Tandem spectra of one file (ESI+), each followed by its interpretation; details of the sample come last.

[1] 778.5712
55.0551 -> 69 "C4H7+"
57.0343 -> 39
57.0707 -> 43 "C4H9+"
60.0816 -> 68 "C3H10N+"
67.0550 -> 222 "C5H7+"
69.0706 -> 63 "C5H9+"
71.0736 -> 36
79.0549 -> 148 "C6H7+"
81.0705 -> 151 "C6H9+"
86.0971 -> 310 "C5H12N+"
91.0548 -> 161 "C7H7+"
93.0705 -> 129 "C7H9+"
95.0861 -> 129 "C7H11+"
98.9848 -> 51 "H4O4P+"
105.0704 -> 91 "C8H9+"
107.0860 -> 52 "C8H11+"
117.0702 -> 51 "C9H9+"
119.0859 -> 55 "C9H11+"
121.1015 -> 44 "C9H13+"
125.0002 -> 236 "C2H6O4P+"
131.0856 -> 48 "C10H11+"
184.0737 -> 999 "C5H15NO4P+"
386.2763 -> 42
387.2891 -> 325
389.3050 -> 167
390.2766 -> 44
392.2926 -> 97 "C20H43NO4P+"
637.5580 -> 49 "C43H73O3+"
Assignment: Ion formula C45H81NO7P+; adduct and structure open. Retention 3.6 min.

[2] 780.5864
55.0551 -> 30
57.0707 -> 25
58.0659 -> 24
59.0737 -> 28
60.0816 -> 63 "C3H10N+"
67.0550 -> 91 "C5H7+"
69.0706 -> 44 "C5H9+"
71.0736 -> 39
79.0549 -> 58 "C6H7+"
81.0705 -> 79 "C6H9+"
83.0862 -> 24
86.0971 -> 313 "C5H12N+"
91.0548 -> 67 "C7H7+"
93.0705 -> 55 "C7H9+"
95.0861 -> 57 "C7H11+"
98.9847 -> 37
104.1076 -> 24
105.0705 -> 39
107.0860 -> 22
119.0860 -> 26
121.1014 -> 23
125.0002 -> 200 "C2H6O4P+"
184.0737 -> 999 "C5H15NO4P+"
222.0890 -> 33
361.2740 -> 33
389.3051 -> 148 "C25H41O3+"
392.2920 -> 47
639.5802 -> 29
Assignment: Tentative composition C45H83NO7P+. Retention 3.6 min.

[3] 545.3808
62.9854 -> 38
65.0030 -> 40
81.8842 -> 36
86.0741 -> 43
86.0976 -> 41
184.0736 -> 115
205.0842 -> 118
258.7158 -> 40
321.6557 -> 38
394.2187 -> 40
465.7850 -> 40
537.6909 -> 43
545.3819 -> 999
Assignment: Not annotated. Retention 3.6 min.

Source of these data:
Mass spectrometer: Q Exactive Plus
Preparation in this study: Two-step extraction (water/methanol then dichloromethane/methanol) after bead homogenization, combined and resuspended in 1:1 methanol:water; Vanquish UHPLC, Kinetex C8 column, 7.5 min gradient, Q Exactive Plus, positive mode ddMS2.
Run type: pooled QC
Method: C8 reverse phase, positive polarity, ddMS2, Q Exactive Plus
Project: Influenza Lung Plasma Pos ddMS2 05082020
